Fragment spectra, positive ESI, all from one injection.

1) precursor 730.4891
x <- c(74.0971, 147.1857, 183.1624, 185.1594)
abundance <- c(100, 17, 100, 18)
Unknown. It comes off at 130 s.

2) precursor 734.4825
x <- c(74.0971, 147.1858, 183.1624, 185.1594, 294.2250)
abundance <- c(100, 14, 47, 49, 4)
Unknown. It comes off at 137 s.

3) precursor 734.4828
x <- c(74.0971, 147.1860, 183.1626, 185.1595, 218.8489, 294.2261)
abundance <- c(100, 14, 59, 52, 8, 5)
No annotation. It comes off at 143 s.

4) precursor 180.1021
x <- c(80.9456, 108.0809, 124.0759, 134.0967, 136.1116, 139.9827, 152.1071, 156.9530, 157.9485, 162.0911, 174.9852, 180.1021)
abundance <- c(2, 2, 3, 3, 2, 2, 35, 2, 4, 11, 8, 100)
The ion is C10H14NO2+. It comes off at 165 s.
Peak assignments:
  m/z 108.0809 C7H10N+
  m/z 124.0759 C7H10NO+
  m/z 134.0967 C9H12N+
  m/z 136.1116 C9H14N+
  m/z 152.1071 C9H14NO+
  m/z 162.0911 C10H12NO+
  m/z 180.1021 precursor

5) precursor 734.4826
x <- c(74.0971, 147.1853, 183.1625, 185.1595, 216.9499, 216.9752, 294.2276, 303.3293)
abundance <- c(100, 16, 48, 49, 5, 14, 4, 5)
Unassigned. It comes off at 219 s.

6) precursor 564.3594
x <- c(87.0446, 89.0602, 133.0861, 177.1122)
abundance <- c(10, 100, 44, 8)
C24H50O13, [M+NH4]+: dodecaethylene glycol or an isomer (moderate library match). C(COCCOCCOCCOCCOCCOCCO)OCCOCCOCCOCCOCCO. Compound class: Organic oxygen compounds / Organooxygen compounds. It comes off at 223 s.
Peak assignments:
  m/z 87.0446 C4H7O2+
  m/z 89.0602 C4H9O2+
  m/z 133.0861 C6H13O3+
  m/z 177.1122 C8H17O4+

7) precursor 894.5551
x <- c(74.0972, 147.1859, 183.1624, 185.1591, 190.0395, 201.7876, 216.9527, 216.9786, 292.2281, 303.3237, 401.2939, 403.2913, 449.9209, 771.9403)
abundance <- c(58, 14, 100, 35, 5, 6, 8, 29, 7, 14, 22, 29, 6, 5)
No confident match or formula. It comes off at 226 s.

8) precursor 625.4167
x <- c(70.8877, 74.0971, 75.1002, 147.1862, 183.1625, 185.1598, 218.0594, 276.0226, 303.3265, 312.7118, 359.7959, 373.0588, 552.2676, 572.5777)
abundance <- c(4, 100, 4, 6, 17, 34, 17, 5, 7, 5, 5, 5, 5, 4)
No confident match or formula. It comes off at 232 s.

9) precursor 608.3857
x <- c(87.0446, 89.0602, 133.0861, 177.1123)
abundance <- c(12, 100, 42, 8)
Level 3: C26H54O14 | [M+NH4]+ | HO-PEG13-OH or isomer | OCCOCCOCCOCCOCCOCCOCCOCCOCCOCCOCCOCCOCCO. It comes off at 234 s.
Peak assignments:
  m/z 87.0446 C4H7O2+
  m/z 89.0602 C4H9O2+
  m/z 133.0861 C6H13O3+
  m/z 177.1123 C8H17O4+

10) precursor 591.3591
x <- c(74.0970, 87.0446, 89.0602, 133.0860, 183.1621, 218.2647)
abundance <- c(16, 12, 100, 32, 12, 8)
[M+H]+ of C26H54O14: HO-PEG13-OH, OCCOCCOCCOCCOCCOCCOCCOCCOCCOCCOCCOCCOCCO. Class: Organooxygen compounds. It comes off at 234 s.
Structure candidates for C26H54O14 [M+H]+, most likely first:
  94% HO-PEG13-OH, OCCOCCOCCOCCOCCOCCOCCOCCOCCOCCOCCOCCOCCO
  6% something else
Peak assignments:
  m/z 87.0446 C4H7O2+
  m/z 89.0602 C4H9O2+ (piece *CCOCCO)
  m/z 133.0860 C6H13O3+ (piece *CCOCCOCCO)

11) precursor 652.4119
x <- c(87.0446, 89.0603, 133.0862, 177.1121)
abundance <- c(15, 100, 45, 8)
Tentative: HO-PEG14-OH (C28H58O15, [M+NH4]+), OCCOCCOCCOCCOCCOCCOCCOCCOCCOCCOCCOCCOCCOCCO, or a close isomer. It comes off at 239 s.
Peak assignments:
  m/z 87.0446 C4H7O2+
  m/z 89.0603 C4H9O2+
  m/z 133.0862 C6H13O3+
  m/z 177.1121 C8H17O4+

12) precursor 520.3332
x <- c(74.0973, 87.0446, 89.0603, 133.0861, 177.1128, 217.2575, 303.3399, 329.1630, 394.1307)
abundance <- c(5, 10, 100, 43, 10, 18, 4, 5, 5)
[M+NH4]+ of C22H46O12: undecaethylene glycol, OCCOCCOCCOCCOCCOCCOCCOCCOCCOCCOCCO. Class: Organooxygen compounds. It comes off at 242 s.
Structure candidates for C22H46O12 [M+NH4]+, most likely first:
  93% undecaethylene glycol, OCCOCCOCCOCCOCCOCCOCCOCCOCCOCCOCCO
  7% something else
Peak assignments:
  m/z 87.0446 C4H7O2+
  m/z 89.0603 C4H9O2+ (piece *CCOCCO)
  m/z 133.0861 C6H13O3+ (piece *CCOCCOCCO)
  m/z 177.1128 C8H17O4+ (piece *CCOCCOCCOCCO)

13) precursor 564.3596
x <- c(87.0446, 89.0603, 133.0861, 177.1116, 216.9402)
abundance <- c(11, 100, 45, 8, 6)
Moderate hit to dodecaethylene glycol, OCCOCCOCCOCCOCCOCCOCCOCCOCCOCCOCCOCCO; C24H50O13 as [M+NH4]+. The formula is firmer than the structure. Compound class: Organic oxygen compounds > Organooxygen compounds. It comes off at 245 s.
Peak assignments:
  m/z 87.0446 C4H7O2+
  m/z 89.0603 C4H9O2+
  m/z 133.0861 C6H13O3+

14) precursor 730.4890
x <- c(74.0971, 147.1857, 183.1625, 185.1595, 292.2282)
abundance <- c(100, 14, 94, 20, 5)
Not annotated. It comes off at 246 s.

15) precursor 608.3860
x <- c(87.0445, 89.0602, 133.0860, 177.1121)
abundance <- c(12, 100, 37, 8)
[M+NH4]+ of C26H54O14: HO-PEG13-OH, OCCOCCOCCOCCOCCOCCOCCOCCOCCOCCOCCOCCOCCO. Class: Organooxygen compounds. It comes off at 260 s.
Structure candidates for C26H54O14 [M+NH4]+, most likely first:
  97% HO-PEG13-OH, OCCOCCOCCOCCOCCOCCOCCOCCOCCOCCOCCOCCOCCO
  3% something else
Peak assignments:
  m/z 87.0445 C4H7O2+
  m/z 89.0602 C4H9O2+ (piece *CCOCCO)
  m/z 133.0860 C6H13O3+ (piece *CCOCCOCCO)
  m/z 177.1121 C8H17O4+ (piece *CCOCCOCCOCCO)

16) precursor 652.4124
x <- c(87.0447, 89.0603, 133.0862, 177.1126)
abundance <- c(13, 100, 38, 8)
[M+NH4]+ of C28H58O15. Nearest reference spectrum HO-PEG14-OH, C(COCCOCCOCCOCCOCCOCCOCCOCCOCCOCCOCCO)OCCOCCO; the fit is partial, so an isomer is as likely. It comes off at 270 s.
Peak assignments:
  m/z 87.0447 C4H7O2+
  m/z 89.0603 C4H9O2+
  m/z 133.0862 C6H13O3+
  m/z 177.1126 C8H17O4+

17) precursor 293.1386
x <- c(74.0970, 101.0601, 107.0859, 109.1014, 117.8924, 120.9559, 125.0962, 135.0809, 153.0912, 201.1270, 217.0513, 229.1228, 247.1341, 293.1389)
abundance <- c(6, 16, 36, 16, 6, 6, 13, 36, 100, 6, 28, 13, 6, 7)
Ion C16H21O5+, likely [M+H]+ of C16H20O5; structure open. It comes off at 313 s.
Peak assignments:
  m/z 101.0601 C5H9O2+
  m/z 107.0859 C8H11+
  m/z 109.1014 C8H13+
  m/z 125.0962 C8H13O+
  m/z 135.0809 C9H11O+
  m/z 153.0912 C9H13O2+
  m/z 229.1228 C15H17O2+
  m/z 247.1341 C15H19O3+
  m/z 293.1389 precursor

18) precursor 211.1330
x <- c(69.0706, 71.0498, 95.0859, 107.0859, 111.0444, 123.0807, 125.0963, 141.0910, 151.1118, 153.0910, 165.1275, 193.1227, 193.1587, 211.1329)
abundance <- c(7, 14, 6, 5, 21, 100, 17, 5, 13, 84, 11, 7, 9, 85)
The ion is C12H19O3+. It comes off at 355 s.
Peak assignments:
  m/z 69.0706 C5H9+
  m/z 71.0498 C4H7O+
  m/z 95.0859 C7H11+
  m/z 107.0859 C8H11+
  m/z 111.0444 C6H7O2+
  m/z 123.0807 C8H11O+
  m/z 125.0963 C8H13O+
  m/z 141.0910 C8H13O2+
  m/z 151.1118 C10H15O+
  m/z 153.0910 C9H13O2+
  m/z 165.1275 C11H17O+
  m/z 193.1227 C12H17O2+
  m/z 211.1329 precursor

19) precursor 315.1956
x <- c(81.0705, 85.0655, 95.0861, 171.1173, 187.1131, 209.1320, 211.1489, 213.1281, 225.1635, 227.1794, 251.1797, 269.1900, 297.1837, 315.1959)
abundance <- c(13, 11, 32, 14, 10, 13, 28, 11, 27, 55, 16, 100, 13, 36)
The ion is C20H27O3+. It comes off at 367 s.
Peak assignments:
  m/z 81.0705 C6H9+
  m/z 85.0655 C5H9O+
  m/z 95.0861 C7H11+
  m/z 171.1173 C13H15+
  m/z 187.1131 C13H15O+
  m/z 211.1489 C16H19+
  m/z 213.1281 C15H17O+
  m/z 227.1794 C17H23+
  m/z 251.1797 C19H23+
  m/z 269.1900 C19H25O+
  m/z 315.1959 precursor

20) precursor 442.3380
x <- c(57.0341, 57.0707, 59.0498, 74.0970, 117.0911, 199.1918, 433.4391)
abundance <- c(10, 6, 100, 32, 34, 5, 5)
The ion is C21H48NO8+. Class: Organooxygen compounds. It comes off at 373 s.
Peak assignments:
  m/z 57.0341 C3H5O+
  m/z 57.0707 C4H9+
  m/z 59.0498 C3H7O+
  m/z 117.0911 C6H13O2+

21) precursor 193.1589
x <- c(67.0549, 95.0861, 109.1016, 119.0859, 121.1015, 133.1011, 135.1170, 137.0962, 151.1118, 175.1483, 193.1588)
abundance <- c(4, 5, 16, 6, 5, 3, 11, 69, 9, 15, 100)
Level 3: related to the [M+H]+ ion of Cashmeran, CC1C(C)(C)C2=C(C(=O)CCC2)C1(C)C, with -CH2 (-14.0157 Da). Ion C13H21O+, neutral C13H20O. Suggests one CH2 fewer (demethylated form or lower homolog). Treat the relationship as a lead only. It comes off at 393 s.
Peak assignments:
  m/z 67.0549 C5H7+
  m/z 95.0861 C7H11+
  m/z 109.1016 C8H13+
  m/z 119.0859 C9H11+
  m/z 121.1015 C9H13+
  m/z 133.1011 C10H13+
  m/z 135.1170 C10H15+
  m/z 137.0962 C9H13O+
  m/z 151.1118 C10H15O+
  m/z 175.1483 C13H19+
  m/z 193.1588 precursor

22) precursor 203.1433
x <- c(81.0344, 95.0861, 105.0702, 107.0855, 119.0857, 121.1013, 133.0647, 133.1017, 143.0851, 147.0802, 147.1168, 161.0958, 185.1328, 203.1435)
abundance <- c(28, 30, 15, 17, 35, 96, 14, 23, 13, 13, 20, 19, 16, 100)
The ion is C14H19O+. It comes off at 393 s.
Peak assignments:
  m/z 81.0344 C5H5O+
  m/z 95.0861 C7H11+
  m/z 105.0702 C8H9+
  m/z 107.0855 C8H11+
  m/z 119.0857 C9H11+
  m/z 121.1013 C9H13+
  m/z 133.0647 C9H9O+
  m/z 133.1017 C10H13+
  m/z 143.0851 C11H11+
  m/z 147.0802 C10H11O+
  m/z 147.1168 C11H15+
  m/z 161.0958 C11H13O+
  m/z 185.1328 C14H17+
  m/z 203.1435 precursor

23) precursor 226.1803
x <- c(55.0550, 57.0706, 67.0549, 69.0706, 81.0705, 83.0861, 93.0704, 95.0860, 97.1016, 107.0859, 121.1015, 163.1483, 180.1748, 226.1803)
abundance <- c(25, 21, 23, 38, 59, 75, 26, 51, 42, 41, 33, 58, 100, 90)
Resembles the [M+H-H2O]+ spectrum of FA 13:1;O2 (m/z 227.1642); the precursor differs by +HN -O. Ion formula C13H24NO2+. Probably O replaced by NH (such as acid to amide); the site is not known. The scaffold is a hypothesis. It comes off at 404 s.
Peak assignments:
  m/z 55.0550 C4H7+
  m/z 57.0706 C4H9+
  m/z 67.0549 C5H7+
  m/z 69.0706 C5H9+
  m/z 81.0705 C6H9+
  m/z 83.0861 C6H11+
  m/z 93.0704 C7H9+
  m/z 95.0860 C7H11+
  m/z 97.1016 C7H13+
  m/z 107.0859 C8H11+
  m/z 121.1015 C9H13+
  m/z 163.1483 C12H19+
  m/z 180.1748 C12H22N+
  m/z 226.1803 precursor

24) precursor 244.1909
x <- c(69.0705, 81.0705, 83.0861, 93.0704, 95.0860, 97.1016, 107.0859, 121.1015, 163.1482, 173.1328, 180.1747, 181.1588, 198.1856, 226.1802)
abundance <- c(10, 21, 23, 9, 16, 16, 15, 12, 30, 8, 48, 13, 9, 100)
Ion C13H26NO3+, likely [M+H]+ of C13H25NO3; structure open. Class: Fatty Acyls. It comes off at 404 s.
Structure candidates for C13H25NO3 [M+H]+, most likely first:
  21% 13-amino-13-oxotridecanoic acid, NC(=O)CCCCCCCCCCCC(=O)O (in silico)
  79% something else
Peak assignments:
  m/z 69.0705 C5H9+
  m/z 81.0705 C6H9+
  m/z 83.0861 C6H11+
  m/z 93.0704 C7H9+
  m/z 95.0860 C7H11+
  m/z 97.1016 C7H13+
  m/z 107.0859 C8H11+
  m/z 121.1015 C9H13+
  m/z 163.1482 C12H19+
  m/z 173.1328 C13H17+
  m/z 180.1747 C12H22N+
  m/z 181.1588 C12H21O+
  m/z 198.1856 C12H24NO+
  m/z 226.1802 C13H24NO2+

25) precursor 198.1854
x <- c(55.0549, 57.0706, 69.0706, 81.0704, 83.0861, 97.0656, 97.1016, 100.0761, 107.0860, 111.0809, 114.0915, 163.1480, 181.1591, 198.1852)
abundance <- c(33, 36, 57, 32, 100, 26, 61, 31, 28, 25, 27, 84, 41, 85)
The ion is C12H24NO+. Class: Fatty Acyls. It comes off at 405 s.
Peak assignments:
  m/z 55.0549 C4H7+
  m/z 57.0706 C4H9+
  m/z 69.0706 C5H9+
  m/z 81.0704 C6H9+
  m/z 83.0861 C6H11+
  m/z 97.0656 C6H9O+
  m/z 97.1016 C7H13+
  m/z 100.0761 C5H10NO+
  m/z 107.0860 C8H11+
  m/z 111.0809 C7H11O+
  m/z 114.0915 C6H12NO+
  m/z 163.1480 C12H19+
  m/z 181.1591 C12H21O+
  m/z 198.1852 precursor

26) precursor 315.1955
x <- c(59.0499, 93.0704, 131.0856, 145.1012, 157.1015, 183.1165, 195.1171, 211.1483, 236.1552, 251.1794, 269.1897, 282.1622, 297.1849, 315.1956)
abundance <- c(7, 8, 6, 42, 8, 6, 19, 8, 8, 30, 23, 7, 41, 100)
The ion is C20H27O3+. Class: Prenol lipids. It comes off at 414 s.
Peak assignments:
  m/z 59.0499 C3H7O+
  m/z 93.0704 C7H9+
  m/z 131.0856 C10H11+
  m/z 145.1012 C11H13+
  m/z 157.1015 C12H13+
  m/z 183.1165 C14H15+
  m/z 195.1171 C15H15+
  m/z 211.1483 C16H19+
  m/z 251.1794 C19H23+
  m/z 282.1622 C19H22O2+•
  m/z 297.1849 C20H25O2+
  m/z 315.1956 precursor

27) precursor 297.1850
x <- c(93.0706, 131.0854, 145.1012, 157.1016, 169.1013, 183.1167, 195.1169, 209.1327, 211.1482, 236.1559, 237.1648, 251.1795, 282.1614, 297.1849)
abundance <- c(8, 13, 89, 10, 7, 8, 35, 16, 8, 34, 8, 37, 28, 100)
The ion is C20H25O2+. Class: Prenol lipids. It comes off at 414 s.
Peak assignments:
  m/z 93.0706 C7H9+
  m/z 131.0854 C10H11+
  m/z 145.1012 C11H13+
  m/z 157.1016 C12H13+
  m/z 169.1013 C13H13+
  m/z 183.1167 C14H15+
  m/z 195.1169 C15H15+
  m/z 209.1327 C16H17+
  m/z 211.1482 C16H19+
  m/z 236.1559 C18H20+•
  m/z 237.1648 C18H21+
  m/z 251.1795 C19H23+
  m/z 282.1614 C19H22O2+•
  m/z 297.1849 precursor

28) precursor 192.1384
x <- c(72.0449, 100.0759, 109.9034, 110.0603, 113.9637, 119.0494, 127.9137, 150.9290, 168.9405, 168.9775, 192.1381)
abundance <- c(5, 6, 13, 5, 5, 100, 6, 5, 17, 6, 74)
The ion is C12H18NO+. Class: Benzene and substituted derivatives. It comes off at 418 s.
Peak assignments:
  m/z 72.0449 C3H6NO+
  m/z 100.0759 C5H10NO+
  m/z 110.0603 C6H8NO+
  m/z 119.0494 C8H7O+
  m/z 192.1381 precursor

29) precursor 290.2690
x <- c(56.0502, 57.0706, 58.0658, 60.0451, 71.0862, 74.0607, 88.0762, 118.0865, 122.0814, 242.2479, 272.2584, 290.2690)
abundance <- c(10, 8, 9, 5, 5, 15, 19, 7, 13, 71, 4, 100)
The ion is C16H36NO3+. Class: Organonitrogen compounds. It comes off at 419 s.
Peak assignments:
  m/z 56.0502 C3H6N+
  m/z 57.0706 C4H9+
  m/z 58.0658 C3H8N+
  m/z 60.0451 C2H6NO+
  m/z 71.0862 C5H11+
  m/z 74.0607 C3H8NO+
  m/z 88.0762 C4H10NO+
  m/z 118.0865 C5H12NO2+
  m/z 122.0814 C4H12NO3+
  m/z 242.2479 C15H32NO+
  m/z 272.2584 C16H34NO2+
  m/z 290.2690 precursor

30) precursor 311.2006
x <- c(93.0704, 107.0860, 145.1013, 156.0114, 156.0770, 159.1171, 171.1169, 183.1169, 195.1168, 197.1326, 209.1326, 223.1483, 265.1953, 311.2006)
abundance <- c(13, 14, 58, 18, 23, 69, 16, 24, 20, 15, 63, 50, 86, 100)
The ion is C21H27O2+. It comes off at 420 s.
Peak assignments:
  m/z 93.0704 C7H9+
  m/z 107.0860 C8H11+
  m/z 145.1013 C11H13+
  m/z 159.1171 C12H15+
  m/z 171.1169 C13H15+
  m/z 183.1169 C14H15+
  m/z 195.1168 C15H15+
  m/z 197.1326 C15H17+
  m/z 209.1326 C16H17+
  m/z 223.1483 C17H19+
  m/z 265.1953 C20H25+
  m/z 311.2006 precursor

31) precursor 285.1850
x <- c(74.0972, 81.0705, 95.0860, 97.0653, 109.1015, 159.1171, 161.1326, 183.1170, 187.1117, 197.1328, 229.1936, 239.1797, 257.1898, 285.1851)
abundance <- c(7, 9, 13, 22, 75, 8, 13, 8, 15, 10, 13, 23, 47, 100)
The ion is C19H25O2+. It comes off at 420 s.
Peak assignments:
  m/z 81.0705 C6H9+
  m/z 95.0860 C7H11+
  m/z 97.0653 C6H9O+
  m/z 109.1015 C8H13+
  m/z 159.1171 C12H15+
  m/z 161.1326 C12H17+
  m/z 183.1170 C14H15+
  m/z 187.1117 C13H15O+
  m/z 197.1328 C15H17+
  m/z 239.1797 C18H23+
  m/z 257.1898 C18H25O+
  m/z 285.1851 precursor

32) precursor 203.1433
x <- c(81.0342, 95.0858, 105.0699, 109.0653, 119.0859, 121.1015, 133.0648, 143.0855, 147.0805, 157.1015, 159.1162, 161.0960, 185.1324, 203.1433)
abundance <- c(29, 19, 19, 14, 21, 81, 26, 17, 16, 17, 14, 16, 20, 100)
The ion is C14H19O+. It comes off at 423 s.
Peak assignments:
  m/z 81.0342 C5H5O+
  m/z 95.0858 C7H11+
  m/z 105.0699 C8H9+
  m/z 109.0653 C7H9O+
  m/z 119.0859 C9H11+
  m/z 121.1015 C9H13+
  m/z 133.0648 C9H9O+
  m/z 143.0855 C11H11+
  m/z 147.0805 C10H11O+
  m/z 157.1015 C12H13+
  m/z 161.0960 C11H13O+
  m/z 185.1324 C14H17+
  m/z 203.1433 precursor

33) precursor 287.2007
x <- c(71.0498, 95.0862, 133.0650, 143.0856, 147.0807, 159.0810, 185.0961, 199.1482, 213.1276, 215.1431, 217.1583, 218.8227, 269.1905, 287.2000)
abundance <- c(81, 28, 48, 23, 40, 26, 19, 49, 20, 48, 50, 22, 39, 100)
The ion is C19H27O2+. It comes off at 424 s.
Peak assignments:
  m/z 71.0498 C4H7O+
  m/z 95.0862 C7H11+
  m/z 133.0650 C9H9O+
  m/z 143.0856 C11H11+
  m/z 147.0807 C10H11O+
  m/z 159.0810 C11H11O+
  m/z 185.0961 C13H13O+
  m/z 199.1482 C15H19+
  m/z 213.1276 C15H17O+
  m/z 215.1431 C15H19O+
  m/z 269.1905 C19H25O+
  m/z 287.2000 precursor

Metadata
Mass spectrometer: Q Exactive HF
Preparation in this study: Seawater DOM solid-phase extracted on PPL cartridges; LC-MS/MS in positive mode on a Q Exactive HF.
Method: LC-MS/MS positive mode, Q Exactive HF
Run type: pooled QC
Dataset: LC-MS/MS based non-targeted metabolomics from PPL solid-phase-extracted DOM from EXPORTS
Keywords: DOM, LC-MS/MS
Repository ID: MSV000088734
